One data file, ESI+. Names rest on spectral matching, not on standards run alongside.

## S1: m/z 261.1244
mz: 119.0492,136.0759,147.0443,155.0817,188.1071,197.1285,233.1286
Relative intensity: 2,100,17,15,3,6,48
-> Ion C14H17N2O3+, likely [M+H]+ of C14H16N2O3; structure open. Estimated probability 0.74. RT = 4.1 min.
Structure candidates for C14H16N2O3 [M+H]+, most likely first: cyclo(tyrosyl-prolyl), O=C1NC(Cc2ccc(O)cc2)C(=O)N2CCCC12: 16%; something else: 84%
Annotated peaks: m/z 233.1286 C13H17N2O2+ loss of CO; m/z 155.0817 C7H11N2O2+; m/z 147.0443 C9H7O2+; m/z 136.0759 C8H10NO+

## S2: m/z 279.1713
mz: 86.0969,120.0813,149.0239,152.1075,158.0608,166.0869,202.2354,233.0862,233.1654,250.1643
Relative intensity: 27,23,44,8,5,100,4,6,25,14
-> Ion C15H23N2O3+, likely [M+H]+ of C15H22N2O3; structure open. Class: Carboxylic acids and derivatives. Estimated probability 0.98. RT = 6.3 min.
Structure candidates for C15H22N2O3 [M+H]+, most likely first: H-Leu-Phe-OH, CC(C)CC(N)C(=O)NC(Cc1ccccc1)C(=O)O: 9%; H-Ile-Phe, CCC(C)C(N)C(=O)NC(Cc1ccccc1)C(=O)O: 6%; something else: 85%
Annotated peaks: m/z 233.1654 C14H21N2O+ loss of CH2O2; m/z 166.0869 C9H12NO2+; m/z 152.1075 C9H14NO+; m/z 149.0239 C8H5O3+; m/z 120.0813 C8H10N+; m/z 86.0969 C5H12N+

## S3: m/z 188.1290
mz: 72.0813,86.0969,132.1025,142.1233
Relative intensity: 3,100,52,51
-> Ion C9H18NO3+, likely [M+H]+ of C9H17NO3; structure open. Class: Carboxylic acids and derivatives. Estimated probability 0.98. RT = 7.2 min.
Structure candidates for C9H17NO3 [M+H]+, most likely first: 4-methyl-2-(propanoylamino)pentanoic acid, CCC(=O)NC(CC(C)C)C(=O)O: 21%; something else: 79%
Annotated peaks: m/z 142.1233 C8H16NO+ loss of CH2O2; m/z 132.1025 C6H14NO2+ loss of C3H4O; m/z 86.0969 C5H12N+

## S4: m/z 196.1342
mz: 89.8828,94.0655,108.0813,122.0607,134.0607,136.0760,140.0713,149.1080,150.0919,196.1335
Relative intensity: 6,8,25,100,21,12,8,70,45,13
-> Composition C11H18NO2+; not identified further. Estimated probability 1.00. RT = 6.3 min.
Annotated peaks: m/z 196.1335 C11H18NO2+ precursor; m/z 150.0919 C9H12NO+ loss of C2H6O; m/z 140.0713 C7H10NO2+ loss of C4H8; m/z 136.0760 C8H10NO+ loss of C3H8O; m/z 134.0607 C8H8NO+ loss of C3H10O; m/z 122.0607 C7H8NO+ loss of C4H10O; m/z 108.0813 C7H10N+ loss of C4H8O2; m/z 94.0655 C6H8N+

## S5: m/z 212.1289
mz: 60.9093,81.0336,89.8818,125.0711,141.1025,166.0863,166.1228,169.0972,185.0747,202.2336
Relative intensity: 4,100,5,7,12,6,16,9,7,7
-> Ion C11H18NO3+, likely [M+H]+ of C11H17NO3; structure open. Estimated probability 0.99. RT = 4.3 min.
Annotated peaks: m/z 166.1228 C10H16NO+ loss of CH2O2; m/z 166.0863 C9H12NO2+ loss of C2H6O; m/z 81.0336 C5H5O+

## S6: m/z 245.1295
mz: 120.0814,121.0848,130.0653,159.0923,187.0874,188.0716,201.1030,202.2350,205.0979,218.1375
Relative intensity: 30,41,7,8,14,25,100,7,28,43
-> Composition C14H17N2O2+; not identified further. Estimated probability 0.99. RT = 8.0 min.
Annotated peaks: m/z 205.0979 C11H13N2O2+ loss of C3H4; m/z 201.1030 C12H13N2O+ loss of C2H4O; m/z 188.0716 C11H10NO2+ loss of C3H7N; m/z 187.0874 C11H11N2O+ loss of C3H6O; m/z 159.0923 C10H11N2+ loss of C4H6O2; m/z 130.0653 C9H8N+; m/z 120.0814 C8H10N+

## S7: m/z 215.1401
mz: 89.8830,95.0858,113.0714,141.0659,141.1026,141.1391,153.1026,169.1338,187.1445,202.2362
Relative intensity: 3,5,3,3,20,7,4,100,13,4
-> Tentative composition C10H19N2O3+. Estimated probability 0.68. RT = 3.1 min.
Structure candidates for C10H18N2O3 [M+H]+, most likely first: Dethiobiotin, CC1NC(=O)NC1CCCCCC(=O)O: 8%; 3-butan-2-yl-6-(1-hydroxyethyl)piperazine-2,5-dione, CCC(C)C1NC(=O)C(C(C)O)NC1=O (in silico): 6%; CC(C)CC1NC(=O)C(C(C)O)NC1=O: 4%; something else: 82%
Annotated peaks: m/z 187.1445 C9H19N2O2+ loss of CO; m/z 169.1338 C9H17N2O+ loss of CH2O2; m/z 153.1026 C8H13N2O+ loss of C2H6O2; m/z 141.1391 C8H17N2+ loss of C2H2O3; m/z 141.1026 C7H13N2O+ loss of C3H6O2; m/z 95.0858 C7H11+

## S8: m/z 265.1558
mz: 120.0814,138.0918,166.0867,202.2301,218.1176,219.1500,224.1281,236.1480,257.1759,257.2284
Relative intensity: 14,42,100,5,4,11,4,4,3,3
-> Composition C14H21N2O3+; not identified further. Estimated probability 0.99. RT = 5.3 min.
Annotated peaks: m/z 224.1281 C12H18NO3+ loss of C2H3N; m/z 219.1500 C13H19N2O+ loss of CH2O2; m/z 166.0867 C9H12NO2+ loss of C5H9NO; m/z 138.0918 C8H12NO+; m/z 120.0814 C8H10N+

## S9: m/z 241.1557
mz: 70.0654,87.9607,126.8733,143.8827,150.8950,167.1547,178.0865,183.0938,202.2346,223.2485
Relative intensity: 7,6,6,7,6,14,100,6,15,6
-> Composition C12H21N2O3+; not identified further. Estimated probability 0.92. RT = 5.1 min.
Annotated peaks: m/z 178.0865 C10H12NO2+ loss of C2H9NO; m/z 167.1547 C10H19N2+ loss of C2H2O3; m/z 70.0654 C4H8N+

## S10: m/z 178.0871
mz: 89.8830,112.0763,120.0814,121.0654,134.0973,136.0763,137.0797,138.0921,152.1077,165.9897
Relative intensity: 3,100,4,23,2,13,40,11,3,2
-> Composition C10H12NO2+; not identified further. Estimated probability 0.93. RT = 6.6 min.
Annotated peaks: m/z 136.0763 C8H10NO+ loss of C2H2O; m/z 121.0654 C8H9O+ loss of C2H3NO; m/z 120.0814 C8H10N+ loss of C2H2O2; m/z 112.0763 C6H10NO+ loss of C4H2O

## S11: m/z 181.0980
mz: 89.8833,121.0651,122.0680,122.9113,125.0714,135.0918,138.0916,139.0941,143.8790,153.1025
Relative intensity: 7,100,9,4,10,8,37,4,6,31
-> Composition C9H13N2O2+; not identified further. Estimated probability 1.00. RT = 5.1 min.
Annotated peaks: m/z 153.1025 C8H13N2O+ loss of CO; m/z 138.0916 C8H12NO+ loss of HNCO; m/z 135.0918 C8H11N2+ loss of CH2O2; m/z 125.0714 C6H9N2O+ loss of C3H4O; m/z 121.0651 C8H9O+ loss of CH4N2O

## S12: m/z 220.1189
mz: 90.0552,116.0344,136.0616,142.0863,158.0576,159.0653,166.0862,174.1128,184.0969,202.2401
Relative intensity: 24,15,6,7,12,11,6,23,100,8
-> C9H17NO5, [M+H]+: pantothenic acid or an isomer (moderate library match). CC(C)(CO)C(O)C(=O)NCCC(=O)O. Class: Organic oxygen compounds / Organooxygen compounds. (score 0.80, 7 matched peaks). RT = 2.4 min.
Annotated peaks: m/z 184.0969 C9H14NO3+ loss of 2 H2O; m/z 174.1128 C8H16NO3+ loss of CH2O2; m/z 166.0862 C9H12NO2+ loss of 3 H2O; m/z 116.0344 C4H6NO3+; m/z 90.0552 C3H8NO2+

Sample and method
Organism: Pseudonocardia
Preparation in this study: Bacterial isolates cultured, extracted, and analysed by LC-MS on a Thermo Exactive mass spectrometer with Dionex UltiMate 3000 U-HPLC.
Strain: KRD181
Data set: Awakening ancient polar Actinobacteria: diversity, evolution and specialized metabolite potential
